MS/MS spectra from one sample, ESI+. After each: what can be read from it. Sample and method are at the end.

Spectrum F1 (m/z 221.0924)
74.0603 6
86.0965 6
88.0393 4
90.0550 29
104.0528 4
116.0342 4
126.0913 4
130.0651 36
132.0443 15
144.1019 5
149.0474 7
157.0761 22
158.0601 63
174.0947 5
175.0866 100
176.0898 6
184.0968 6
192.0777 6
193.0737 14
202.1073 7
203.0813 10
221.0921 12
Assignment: C11H13N2O3+; most likely C11H12N2O3 as [M+H]+. No structure assigned. Confidence 0.93. RT 23 s.
Structure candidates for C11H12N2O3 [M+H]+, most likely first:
Oxindolylalanine, NC(CC1C(=O)Nc2ccccc21)C(=O)O 0.52
2-(3-amino-2-oxo-3,4-dihydro-1H-quinolin-4-yl)acetic acid, NC1C(=O)Nc2ccccc2C1CC(=O)O 0.04
other 0.44
Fragment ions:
221.0921 precursor
203.0813 C11H11N2O2+ (H2O lost)
193.0737 C10H11NO3+•
175.0866 C10H11N2O+ (CH2O2 lost)
158.0601 C10H8NO+ (CH5NO2 lost)
157.0761 C10H9N2+ (CH2O2 + H2O lost)
132.0443 C8H6NO+ (C3H7NO2 lost)
130.0651 C9H8N+ (C2H5NO3 lost)
116.0342 C4H6NO3+
90.0550 C3H8NO2+
74.0603 C3H8NO+

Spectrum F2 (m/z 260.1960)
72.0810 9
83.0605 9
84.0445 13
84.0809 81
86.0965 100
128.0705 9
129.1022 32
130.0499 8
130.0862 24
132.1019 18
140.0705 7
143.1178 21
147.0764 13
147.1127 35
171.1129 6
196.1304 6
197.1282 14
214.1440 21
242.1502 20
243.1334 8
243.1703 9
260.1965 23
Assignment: C12H26N3O3+; most likely C12H25N3O3 as [M+H]+. No structure assigned. Likely class: Carboxylic acids and derivatives. Confidence 0.97. RT 24 s.
Structure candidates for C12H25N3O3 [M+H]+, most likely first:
leucyllysine, CC(C)CC(N)C(=O)NC(CCCCN)C(=O)O 0.13
isoleucyl-lysine, CCC(C)C(N)C(=O)NC(CCCCN)C(=O)O 0.04
other 0.83
Fragment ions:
260.1965 precursor
243.1703 C12H23N2O3+ (NH3 lost)
214.1440 C11H20NO3+ (CH6N2 lost)
197.1282 C10H17N2O2+ (C2H9NO lost)
171.1129 C8H15N2O2+ (C4H11NO lost)
147.1127 C6H15N2O2+
147.0764 C5H11N2O3+
143.1178 C7H15N2O+
140.0705 C7H10NO2+
132.1019 C6H14NO2+
130.0862 C6H12NO2+
130.0499 C5H8NO3+
129.1022 C6H13N2O+
128.0705 C6H10NO2+
86.0965 C5H12N+
84.0809 C5H10N+
84.0445 C4H6NO+
83.0605 C4H7N2+
72.0810 C4H10N+

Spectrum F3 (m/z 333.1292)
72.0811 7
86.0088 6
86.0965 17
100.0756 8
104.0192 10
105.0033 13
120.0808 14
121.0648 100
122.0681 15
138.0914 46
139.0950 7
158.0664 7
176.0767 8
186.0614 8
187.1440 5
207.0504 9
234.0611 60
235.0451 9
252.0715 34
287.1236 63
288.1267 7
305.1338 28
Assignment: Formula only (level 4): C13H20N2O8, [M+H]+. RT 28 s.
Fragment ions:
305.1338 C12H21N2O7+ (CO lost)
287.1236 C12H19N2O6+ (CH2O2 lost)
252.0715 C8H14NO8+ (C5H7N lost)
235.0451 C8H11O8+ (C5H10N2 lost)
234.0611 C8H12NO7+ (C5H9NO lost)
207.0504 C7H11O7+
187.1440 C9H19N2O2+
186.0614 C4H12NO7+
138.0914 C8H12NO+
121.0648 C8H9O+
120.0808 C8H10N+
100.0756 C5H10NO+
86.0965 C5H12N+
72.0811 C4H10N+

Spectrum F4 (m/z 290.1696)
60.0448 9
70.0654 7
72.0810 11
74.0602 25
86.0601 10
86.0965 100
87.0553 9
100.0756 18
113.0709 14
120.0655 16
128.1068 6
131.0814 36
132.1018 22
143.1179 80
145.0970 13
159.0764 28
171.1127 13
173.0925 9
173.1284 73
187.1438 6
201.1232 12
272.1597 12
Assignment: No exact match. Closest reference: Ser-Ile, CCC(C)C(NC(=O)C(N)CO)C(=O)O ([M+H]+ 219.1339), shifted by +71.0371 (+C3H5NO). 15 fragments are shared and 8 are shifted. Likely C12H23N3O5, observed as [M+H]+. Treat the relationship as a lead only. RT 31 s.
Fragment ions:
272.1597 C12H22N3O4+ (H2O lost)
201.1232 C9H17N2O3+ (C3H7NO2 lost)
173.1284 C8H17N2O2+
173.0925 C7H13N2O3+
171.1127 C8H15N2O2+
159.0764 C6H11N2O3+
145.0970 C6H13N2O2+
143.1179 C7H15N2O+
132.1018 C6H14NO2+
131.0814 C5H11N2O2+
128.1068 C7H14NO+
120.0655 C4H10NO3+
100.0756 C5H10NO+
87.0553 C3H7N2O+
86.0965 C5H12N+
74.0602 C3H8NO+
72.0810 C4H10N+
70.0654 C4H8N+
60.0448 C2H6NO+

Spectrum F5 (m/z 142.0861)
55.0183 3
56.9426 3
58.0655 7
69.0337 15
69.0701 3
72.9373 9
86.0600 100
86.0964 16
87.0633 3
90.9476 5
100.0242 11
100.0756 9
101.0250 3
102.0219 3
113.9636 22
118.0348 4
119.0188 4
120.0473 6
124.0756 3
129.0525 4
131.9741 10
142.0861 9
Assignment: Composition C7H12NO2+; not identified further. May be an in-source fragment. Confidence 1.00. RT 37 s.
Fragment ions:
142.0861 precursor
100.0756 C5H10NO+ (C2H2O lost)
86.0964 C5H12N+ (C2O2 lost)
86.0600 C4H8NO+ (C3H4O lost)
69.0337 C4H5O+ (C3H7NO lost)
58.0655 C3H8N+ (C4H4O2 lost)

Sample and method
Sample origin: Homo sapiens
MS platform: Q Exactive
Study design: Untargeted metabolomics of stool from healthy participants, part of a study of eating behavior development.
Method: C18 RP-UHPLC, Q Exactive, positive mode
Extract: ethanol-water (9:1)
Material: stool
Clinical group: healthy
Data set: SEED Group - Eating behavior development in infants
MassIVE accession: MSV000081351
